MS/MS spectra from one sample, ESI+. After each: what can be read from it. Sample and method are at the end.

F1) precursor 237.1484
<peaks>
<97.065, 123> C6H9O+ loss of C8H12O2
<111.080, 42> C7H11O+ loss of C7H10O2
<125.059, 518> C7H9O2+ loss of C7H12O
<153.091, 290> C9H13O2+ loss of C5H8O
<160.068, 45>
<167.106, 52> C10H15O2+ loss of C4H6O
<181.158, 123> C12H21O+ loss of C2O2
<202.028, 105>
<209.153, 1000> C13H21O2+ loss of CO
<237.148, 269> precursor
</peaks>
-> The ion is C14H21O3+. It comes off at 4.0 min.

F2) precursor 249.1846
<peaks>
<85.101, 16> C6H13+ loss of C10H12O2
<123.044, 19> C7H7O2+ loss of C9H18
<137.060, 327> C8H9O2+ loss of C8H16
<151.075, 39> C9H11O2+ loss of C7H14
<161.096, 19> C11H13O+ loss of C5H12O
<165.091, 333> C10H13O2+ loss of C6H12
<207.138, 23> C13H19O2+ loss of C3H6
<208.146, 21>
<221.153, 379> C14H21O2+ loss of C2H4
<249.185, 1000> precursor
</peaks>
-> The ion is C16H25O2+. It comes off at 3.2 min.

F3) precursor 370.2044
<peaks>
<88.021, 85> C3H6NS+
<88.039, 106> C3H6NO2+
<134.027, 1000> C4H8NO2S+
<183.047, 632> C9H11O2S+ loss of C10H21NO2
<267.141, 596> C15H23O2S+ loss of C4H9NO2
<370.204, 98> precursor
</peaks>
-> Ion C19H32NO4S+, likely [M+H]+ of C19H31NO4S; structure open. It comes off at 4.0 min.

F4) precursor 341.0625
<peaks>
<100.022, 48> C4H6NS+
<126.037, 78> C6H8NS+
<128.053, 193> C6H10NS+
<136.043, 85> C4H10NO2S+
<137.006, 54> C7H5OS+
<146.027, 1000> C5H8NO2S+ loss of C9H9NO2S
<172.043, 273> C7H10NO2S+ loss of C7H7NO2S
<178.032, 317> C9H8NOS+ loss of C5H9NO3S
<206.027, 698> C10H8NO2S+ loss of C4H9NO2S
<240.014, 121> C10H10NO2S2+ loss of C4H7NO2
<323.052, 69> C14H15N2O3S2+ loss of H2O
<341.062, 314> precursor
</peaks>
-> Ion C14H17N2O4S2+, likely [M+H]+ of C14H16N2O4S2; structure open. It comes off at 3.1 min.

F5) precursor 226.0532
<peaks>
<120.044, 586> C7H6NO+ loss of C3H6O2S
<178.032, 473> C9H8NOS+ loss of CH4O2
<190.032, 64> C10H8NOS+ loss of 2 H2O
<208.043, 1000> C10H10NO2S+ loss of H2O
<226.053, 498> precursor
</peaks>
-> Ion C10H12NO3S+, likely [M+H]+ of C10H11NO3S; structure open. It comes off at 3.4 min.
Candidates for C10H11NO3S [M+H]+, with the chance of each: OCC1N=C(c2ccccc2O)SC1O (in silico) (5%) | Oc1ccccc1C1=NC(C(O)O)CS1 (in silico) (4%) | OCC1(O)CSC(c2ccccc2O)=N1 (in silico) (3%) | none of these (88%)

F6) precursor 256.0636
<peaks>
<86.990, 145> C3H3OS+ loss of C8H11NO3
<119.016, 165> C4H7O2S+ loss of C7H7NO2
<120.044, 385> C7H6NO+ loss of C4H8O3S
<178.032, 1000> C9H8NOS+ loss of C2H6O3
<206.027, 979> C10H8NO2S+ loss of CH6O2
<224.037, 297> C10H10NO3S+ loss of CH4O
<238.053, 337> C11H12NO3S+ loss of H2O
<256.063, 302> precursor
</peaks>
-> Ion C11H14NO4S+, likely [M+H]+ of C11H13NO4S; structure open. It comes off at 3.1 min.

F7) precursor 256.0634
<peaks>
<86.990, 171> C3H3OS+ loss of C8H11NO3
<119.016, 184> C4H7O2S+ loss of C7H7NO2
<120.044, 442> C7H6NO+ loss of C4H8O3S
<178.032, 1000> C9H8NOS+ loss of C2H6O3
<206.027, 979> C10H8NO2S+ loss of CH6O2
<224.037, 343> C10H10NO3S+ loss of CH4O
<238.053, 346> C11H12NO3S+ loss of H2O
<256.063, 289> precursor
</peaks>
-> Ion C11H14NO4S+, likely [M+H]+ of C11H13NO4S; structure open. It comes off at 3.0 min.

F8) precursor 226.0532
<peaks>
<120.044, 618> C7H6NO+ loss of C3H6O2S
<178.032, 516> C9H8NOS+ loss of CH4O2
<190.032, 67> C10H8NOS+ loss of 2 H2O
<208.042, 1000> C10H10NO2S+ loss of H2O
<226.053, 495> precursor
</peaks>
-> Ion C10H12NO3S+, likely [M+H]+ of C10H11NO3S; structure open. It comes off at 3.5 min.
Candidates for C10H11NO3S [M+H]+, with the chance of each: OCC1N=C(c2ccccc2O)SC1O (in silico) (5%) | Oc1ccccc1C1=NC(C(O)O)CS1 (in silico) (4%) | OCC1(O)CSC(c2ccccc2O)=N1 (in silico) (3%) | none of these (88%)

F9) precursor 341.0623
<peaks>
<100.021, 290> C4H6NS+
<102.037, 390> C4H8NS+
<126.037, 408> C6H8NS+
<146.027, 366> C5H8NO2S+ loss of C9H9NO2S
<178.032, 583> C9H8NOS+ loss of C5H9NO3S
<188.037, 328> C7H10NO3S+ loss of C7H7NOS
<190.032, 411> C10H8NOS+ loss of C4H9NO3S
<206.027, 146> C10H8NO2S+ loss of C4H9NO2S
<219.059, 1000> C11H11N2OS+ loss of C3H6O3S
<222.004, 472> C10H8NOS2+ loss of C4H9NO3
<224.020, 166> C10H10NOS2+ loss of C4H7NO3
<279.061, 354> C13H15N2OS2+ loss of CH2O3
<323.051, 608> C14H15N2O3S2+ loss of H2O
<341.063, 171> precursor
</peaks>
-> Ion C14H17N2O4S2+, likely [M+H]+ of C14H16N2O4S2; structure open. Class: Carboxylic acids and derivatives. It comes off at 3.4 min.

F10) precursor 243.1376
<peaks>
<129.070, 273> C10H9+ loss of C6H10O2
<141.070, 572> C11H9+ loss of C5H10O2
<143.085, 537> C11H11+ loss of C5H8O2
<155.085, 535> C12H11+ loss of C4H8O2
<165.070, 163> C13H9+ loss of C3H10O2
<169.101, 483> C13H13+ loss of C3H6O2
<179.085, 224> C14H11+ loss of C2H8O2
<181.101, 278> C14H13+ loss of C2H6O2
<183.117, 1000> C14H15+ loss of C2H4O2
<197.096, 119> C14H13O+ loss of C2H6O
<197.132, 245> C15H17+ loss of CH2O2
<207.117, 730> C16H15+ loss of 2 H2O
<225.127, 997> C16H17O+ loss of H2O
<243.138, 264> precursor
</peaks>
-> The ion is C16H19O2+. It comes off at 4.0 min.
Candidates, with the chance of each: 6-[2-[(E)-3-hydroxybut-1-enyl]phenyl]hex-5-enoic acid, CC(O)C=Cc1ccccc1C=CCCCC(=O)O as [M+H-H2O]+ (38%) | O=C1CCC2(O1)C1CCC2Cc2ccccc2C1 as [M+H]+ (4%) | O=C(O)CCC1(O)C2CCC1Cc1ccccc1C2 as [M+H-H2O]+ (3%) | none of these (55%)

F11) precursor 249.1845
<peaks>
<123.091, 43>
<137.060, 362> C8H9O2+ loss of C8H16
<151.075, 43> C9H11O2+ loss of C7H14
<165.091, 376> C10H13O2+ loss of C6H12
<179.153, 61>
<193.170, 38>
<221.153, 406> C14H21O2+ loss of C2H4
<249.185, 1000> precursor
</peaks>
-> The ion is C16H25O2+. It comes off at 3.7 min.
Candidates for C16H24O2 [M+H]+, with the chance of each: 2-hexyl-6-methoxy-4-prop-2-enylphenol, C=CCc1cc(CCCCCC)c(O)c(OC)c1 (23%) | 3-hexyl-2-methoxy-4-prop-2-enylphenol, C=CCc1ccc(O)c(OC)c1CCCCCC (4%) | none of these (73%)

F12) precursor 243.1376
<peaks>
<117.070, 373> C9H9+ loss of C7H10O2
<129.070, 405> C10H9+ loss of C6H10O2
<131.085, 384> C10H11+ loss of C6H8O2
<141.070, 867> C11H9+ loss of C5H10O2
<143.085, 837> C11H11+ loss of C5H8O2
<155.085, 1000> C12H11+ loss of C4H8O2
<159.080, 333> C11H11O+ loss of C5H8O
<169.101, 566> C13H13+ loss of C3H6O2
<181.101, 258>
<183.117, 454> C14H15+ loss of C2H4O2
<197.132, 968> C15H17+ loss of CH2O2
<207.117, 439> C16H15+ loss of 2 H2O
<225.127, 449> C16H17O+ loss of H2O
<243.136, 615> precursor
</peaks>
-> Level 3: related to the [M+H]+ ion of Dehydrocostus lactone, C=C1C(=O)OC2C1CCC(=C)C1CCC(=C)C12, with +C (+12.0000 Da). (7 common, 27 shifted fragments) Likely C16H18O2, observed as [M+H]+. Treat the relationship as a lead only. It comes off at 3.6 min.

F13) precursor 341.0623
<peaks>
<82.065, 85> C5H8N+
<94.065, 58> C6H8N+
<100.021, 112> C4H6NS+
<126.037, 42> C6H8NS+
<128.053, 763> C6H10NS+
<136.040, 58> C7H6NO2+
<146.027, 494> C5H8NO2S+ loss of C9H9NO2S
<172.042, 791> C7H10NO2S+ loss of C7H7NO2S
<178.032, 128> C9H8NOS+ loss of C5H9NO3S
<196.042, 110> C9H10NO2S+ loss of C5H7NO2S
<206.027, 597> C10H8NO2S+ loss of C4H9NO2S
<224.019, 48> C10H10NOS2+ loss of C4H7NO3
<240.014, 79> C10H10NO2S2+ loss of C4H7NO2
<341.062, 1000> precursor
</peaks>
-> Ion C14H17N2O4S2+, likely [M+H]+ of C14H16N2O4S2; structure open. It comes off at 3.2 min.

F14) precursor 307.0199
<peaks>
<86.990, 53> C3H3OS+
<105.000, 33> C3H5O2S+
<141.978, 45> C5H4NS2+ loss of C8H7NO3
<203.027, 351> C10H7N2OS+ loss of C3H4O2S
<219.988, 782> C10H6NOS2+ loss of C3H5NO2
<229.043, 71> C12H9N2OS+ loss of CH2O2S
<261.015, 494> C12H9N2OS2+ loss of CH2O2
<263.030, 33> C12H11N2OS2+ loss of CO2
<307.020, 1000> precursor
</peaks>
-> Ion C13H11N2O3S2+, likely [M+H]+ of C13H10N2O3S2; structure open. It comes off at 3.9 min.
Candidates for C13H10N2O3S2 [M+H]+, with the chance of each: O=C(O)C1CSC(c2csc(-c3ccccc3O)n2)=N1 (54%) | C=COc1ccc2nc(C3=NC(C(=O)O)CS3)sc2c1 (6%) | O=C(O)C1CSC(C=Cc2nc3ccc(O)cc3s2)=N1 (3%) | none of these (37%)

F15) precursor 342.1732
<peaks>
<88.022, 73> C3H6NS+
<88.039, 99> C3H6NO2+
<134.027, 1000> C4H8NO2S+
<182.040, 44>
<183.047, 564> C9H11O2S+ loss of C8H17NO2
<239.110, 592> C13H19O2S+ loss of C4H9NO2
<342.173, 59> precursor
</peaks>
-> Ion C17H28NO4S+, likely [M+H]+ of C17H27NO4S; structure open. Class: Carboxylic acids and derivatives. It comes off at 3.3 min.

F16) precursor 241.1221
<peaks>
<141.070, 60> C11H9+ loss of C5H8O2
<165.070, 47> C13H9+ loss of C3H8O2
<166.077, 121> C13H10+•
<179.085, 68> C14H11+ loss of C2H6O2
<181.101, 1000> C14H13+ loss of C2H4O2
<195.116, 146> C15H15+ loss of CH2O2
<241.122, 64> precursor
</peaks>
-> The ion is C16H17O2+. It comes off at 4.0 min.

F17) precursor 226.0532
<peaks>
<120.044, 581> C7H6NO+ loss of C3H6O2S
<178.032, 505> C9H8NOS+ loss of CH4O2
<190.032, 61> C10H8NOS+ loss of 2 H2O
<208.042, 1000> C10H10NO2S+ loss of H2O
<226.053, 490> precursor
</peaks>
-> Ion C10H12NO3S+, likely [M+H]+ of C10H11NO3S; structure open. It comes off at 3.2 min.
Candidates for C10H11NO3S [M+H]+, with the chance of each: OCC1N=C(c2ccccc2O)SC1O (in silico) (5%) | Oc1ccccc1C1=NC(C(O)O)CS1 (in silico) (4%) | OCC1(O)CSC(c2ccccc2O)=N1 (in silico) (3%) | none of these (88%)

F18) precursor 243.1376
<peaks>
<129.070, 262> C10H9+ loss of C6H10O2
<141.070, 538> C11H9+ loss of C5H10O2
<143.085, 476> C11H11+ loss of C5H8O2
<155.085, 502> C12H11+ loss of C4H8O2
<169.101, 391> C13H13+ loss of C3H6O2
<179.085, 202> C14H11+ loss of C2H8O2
<181.101, 299> C14H13+ loss of C2H6O2
<183.081, 139> C13H11O+ loss of C3H8O
<183.117, 1000> C14H15+ loss of C2H4O2
<197.096, 340> C14H13O+ loss of C2H6O
<197.132, 505> C15H17+ loss of CH2O2
<207.117, 599> C16H15+ loss of 2 H2O
<225.127, 956> C16H17O+ loss of H2O
<243.137, 391> precursor
</peaks>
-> The ion is C16H19O2+. It comes off at 3.9 min.
Candidates, with the chance of each: 6-[2-[(E)-3-hydroxybut-1-enyl]phenyl]hex-5-enoic acid, CC(O)C=Cc1ccccc1C=CCCCC(=O)O as [M+H-H2O]+ (38%) | O=C1CCC2(O1)C1CCC2Cc2ccccc2C1 as [M+H]+ (4%) | O=C(O)CCC1(O)C2CCC1Cc1ccccc1C2 as [M+H-H2O]+ (3%) | none of these (55%)

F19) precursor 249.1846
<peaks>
<85.101, 21> C6H13+ loss of C10H12O2
<123.044, 17> C7H7O2+ loss of C9H18
<137.060, 342> C8H9O2+ loss of C8H16
<151.075, 44> C9H11O2+ loss of C7H14
<161.096, 22> C11H13O+ loss of C5H12O
<165.091, 350> C10H13O2+ loss of C6H12
<179.106, 18> C11H15O2+ loss of C5H10
<207.137, 21> C13H19O2+ loss of C3H6
<208.145, 21>
<221.154, 380> C14H21O2+ loss of C2H4
<249.185, 1000> precursor
</peaks>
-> The ion is C16H25O2+. It comes off at 4.0 min.

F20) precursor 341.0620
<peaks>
<102.055, 52> C4H8NO2+
<120.044, 59> C7H6NO+
<126.037, 274> C6H8NS+
<136.043, 200> C4H10NO2S+
<137.005, 203> C7H5OS+
<146.027, 285> C5H8NO2S+ loss of C9H9NO2S
<158.009, 54> C6H8NS2+ loss of C8H9NO4
<178.032, 775> C9H8NOS+ loss of C5H9NO3S
<206.027, 1000> C10H8NO2S+ loss of C4H9NO2S
<215.118, 62> C13H15N2O+ loss of CH2O3S2
<240.014, 386> C10H10NO2S2+ loss of C4H7NO2
<279.061, 54> C13H15N2OS2+ loss of CH2O3
<323.052, 191> C14H15N2O3S2+ loss of H2O
<341.063, 62> precursor
</peaks>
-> Ion C14H17N2O4S2+, likely [M+H]+ of C14H16N2O4S2; structure open. Class: Carboxylic acids and derivatives. It comes off at 3.0 min.

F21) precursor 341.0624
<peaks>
<90.037, 45> C3H8NS+
<126.037, 84> C6H8NS+
<136.042, 71> C4H10NO2S+
<146.027, 135> C5H8NO2S+ loss of C9H9NO2S
<178.032, 1000> C9H8NOS+ loss of C5H9NO3S
<188.037, 126> C7H10NO3S+ loss of C7H7NOS
<206.027, 74> C10H8NO2S+ loss of C4H9NO2S
<224.037, 107> C10H10NO3S+ loss of C4H7NOS
<341.062, 453> precursor
</peaks>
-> Ion C14H17N2O4S2+, likely [M+H]+ of C14H16N2O4S2; structure open. It comes off at 4.0 min.

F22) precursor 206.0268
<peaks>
<86.990, 122> C3H3OS+ loss of C7H5NO
<150.037, 68> C8H8NS+ loss of C2O2
<178.032, 416> C9H8NOS+ loss of CO
<206.027, 1000> precursor
</peaks>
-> The ion is C10H8NO2S+. May be an in-source fragment. It comes off at 3.0 min.

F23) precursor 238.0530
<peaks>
<86.990, 296> C3H3OS+ loss of C8H9NO2
<119.016, 412> C4H7O2S+ loss of C7H5NO
<120.044, 555> C7H6NO+ loss of C4H6O2S
<150.037, 61> C8H8NS+ loss of C3H4O3
<178.032, 1000> C9H8NOS+ loss of C2H4O2
<206.027, 704> C10H8NO2S+ loss of CH4O
<220.042, 49> C11H10NO2S+ loss of H2O
<238.053, 724> precursor
</peaks>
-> The ion is C11H12NO3S+. It comes off at 3.0 min.

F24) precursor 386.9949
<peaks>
<285.967, 41>
<287.980, 162> C9H6NO8S+ loss of C4H5NS
<298.996, 174> C10H7N2O7S+ loss of C3H4OS
<301.011, 90> C10H9N2O7S+ loss of C3H2OS
<301.941, 166>
<303.957, 782> C9H6NO7S2+ loss of C4H5NO
<313.976, 121>
<317.936, 105>
<324.994, 85> C12H9N2O5S2+ loss of CH2O3
<327.027, 401> C12H11N2O7S+ loss of COS
<343.004, 1000> C12H11N2O6S2+ loss of CO2
<386.994, 632> precursor
</peaks>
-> Best formula C13H10N2O8S2 as [M+H]+; not identified further. It comes off at 3.3 min.

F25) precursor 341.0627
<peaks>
<100.021, 342> C4H6NS+
<118.050, 209> C4H8NO3+
<144.011, 256> C5H6NO2S+ loss of C9H11NO2S
<146.027, 96> C5H8NO2S+ loss of C9H9NO2S
<178.032, 616> C9H8NOS+ loss of C5H9NO3S
<180.048, 148> C9H10NOS+ loss of C5H7NO3S
<188.037, 199> C7H10NO3S+ loss of C7H7NOS
<190.032, 959> C10H8NOS+ loss of C4H9NO3S
<191.040, 121> C10H9NOS+•
<192.048, 253> C10H10NOS+ loss of C4H7NO3S
<206.027, 121> C10H8NO2S+ loss of C4H9NO2S
<222.004, 899> C10H8NOS2+ loss of C4H9NO3
<224.020, 1000> C10H10NOS2+ loss of C4H7NO3
<341.062, 561> precursor
</peaks>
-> Ion C14H17N2O4S2+, likely [M+H]+ of C14H16N2O4S2; structure open. It comes off at 3.2 min.

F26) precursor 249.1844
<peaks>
<85.101, 21> C6H13+ loss of C10H12O2
<137.060, 341> C8H9O2+ loss of C8H16
<151.075, 48> C9H11O2+ loss of C7H14
<161.096, 21> C11H13O+ loss of C5H12O
<165.091, 379> C10H13O2+ loss of C6H12
<207.138, 25> C13H19O2+ loss of C3H6
<208.146, 20>
<221.153, 394> C14H21O2+ loss of C2H4
<249.185, 1000> precursor
</peaks>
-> The ion is C16H25O2+. It comes off at 3.8 min.

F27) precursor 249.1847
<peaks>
<133.065, 19> C9H9O+ loss of C7H16O
<137.060, 380> C8H9O2+ loss of C8H16
<151.075, 30> C9H11O2+ loss of C7H14
<165.091, 350> C10H13O2+ loss of C6H12
<179.107, 20> C11H15O2+ loss of C5H10
<221.154, 412> C14H21O2+ loss of C2H4
<249.184, 1000> precursor
</peaks>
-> The ion is C16H25O2+. It comes off at 3.0 min.

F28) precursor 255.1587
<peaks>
<97.065, 83> C6H9O+ loss of C8H14O3
<111.044, 43> C6H7O2+ loss of C8H16O2
<125.060, 287> C7H9O2+ loss of C7H14O2
<153.091, 154> C9H13O2+ loss of C5H10O2
<167.106, 54> C10H15O2+ loss of C4H8O2
<181.158, 92> C12H21O+ loss of C2H2O3
<195.013, 47>
<209.153, 727> C13H21O2+ loss of CH2O2
<237.148, 1000> C14H21O3+ loss of H2O
</peaks>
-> Ion C14H23O4+, likely [M+H]+ of C14H22O4; structure open. It comes off at 3.7 min.

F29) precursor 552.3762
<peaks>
<86.096, 321> C5H12N+
<183.149, 338> C10H19N2O+
<211.144, 453> C11H19N2O2+
<229.155, 1000> C11H21N2O3+
<324.227, 133> C17H30N3O3+
<342.239, 71> C17H32N3O4+
<439.291, 41> C22H39N4O5+ loss of C6H11NO
<552.375, 155> precursor
</peaks>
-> Ion C28H50N5O6+, likely [M+H]+ of C28H49N5O6; structure open. It comes off at 3.1 min.
Candidates for C28H49N5O6 [M+H]+, with the chance of each: CC(C)CC(N)C(=O)N1CCCC1C(=O)NC(CC(C)C)C(=O)N1CCCC1C(=O)NC(CC(C)C)C(=O)O (33%) | CCC(C)C(N)C(=O)N1CCCC1C(=O)NC(C(=O)N1CCCC1C(=O)NC(C(=O)O)C(C)CC)C(C)CC (in silico) (10%) | none of these (57%)

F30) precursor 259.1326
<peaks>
<117.070, 451> C9H9+ loss of C7H10O3
<123.044, 266> C7H7O2+ loss of C9H12O
<129.070, 510> C10H9+ loss of C6H10O3
<131.085, 263> C10H11+ loss of C6H8O3
<145.101, 391> C11H13+ loss of C5H6O3
<155.085, 1000> C12H11+ loss of C4H8O3
<157.065, 336> C11H9O+ loss of C5H10O2
<157.101, 252> C12H13+ loss of C4H6O3
<165.070, 454> C13H9+ loss of C3H10O3
<173.095, 257> C12H13O+ loss of C4H6O2
<183.080, 449> C13H11O+ loss of C3H8O2
<199.112, 206> C14H15O+ loss of C2H4O2
<201.091, 199> C13H13O2+ loss of C3H6O
<259.133, 303> precursor
</peaks>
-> The ion is C16H19O3+. It comes off at 4.0 min.

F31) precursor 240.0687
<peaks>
<103.021, 82> C4H7OS+ loss of C7H7NO2
<120.044, 94> C7H6NO+ loss of C4H8O2S
<178.032, 64> C9H8NOS+ loss of C2H6O2
<190.032, 1000> C10H8NOS+ loss of CH6O2
<208.043, 208> C10H10NO2S+ loss of CH4O
<222.058, 151> C11H12NO2S+ loss of H2O
<240.069, 110> precursor
</peaks>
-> Ion C11H14NO3S+, likely [M+H]+ of C11H13NO3S; structure open. It comes off at 3.5 min.
Candidates for C11H13NO3S [M+H]+, with the chance of each: COC(O)C1CSC(c2ccccc2O)=N1 (in silico) (9%) | COCC1(O)CSC(c2ccccc2O)=N1 (in silico) (4%) | COC1(CO)CSC(c2ccccc2O)=N1 (in silico) (3%) | COC1SC(c2ccccc2O)=NC1CO (in silico) (3%) | none of these (81%)

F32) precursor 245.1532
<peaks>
<131.085, 81> C10H11+ loss of C6H10O2
<143.085, 1000> C11H11+ loss of C5H10O2
<145.101, 105> C11H13+ loss of C5H8O2
<209.132, 174> C16H17+ loss of 2 H2O
<227.143, 130> C16H19O+ loss of H2O
<245.153, 141> precursor
</peaks>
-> The ion is C16H21O2+. It comes off at 4.1 min.

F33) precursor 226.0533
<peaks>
<120.044, 558> C7H6NO+ loss of C3H6O2S
<178.032, 487> C9H8NOS+ loss of CH4O2
<190.032, 68> C10H8NOS+ loss of 2 H2O
<208.042, 1000> C10H10NO2S+ loss of H2O
<226.053, 503> precursor
</peaks>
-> Ion C10H12NO3S+, likely [M+H]+ of C10H11NO3S; structure open. It comes off at 3.1 min.
Candidates for C10H11NO3S [M+H]+, with the chance of each: OCC1N=C(c2ccccc2O)SC1O (in silico) (5%) | Oc1ccccc1C1=NC(C(O)O)CS1 (in silico) (4%) | OCC1(O)CSC(c2ccccc2O)=N1 (in silico) (3%) | none of these (88%)

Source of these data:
Organism: Pseudomonas
Acquired on: Q Exactive
Data set: Fractions Pseudomonas
Tags: Bioactivity guided fractionation
Repository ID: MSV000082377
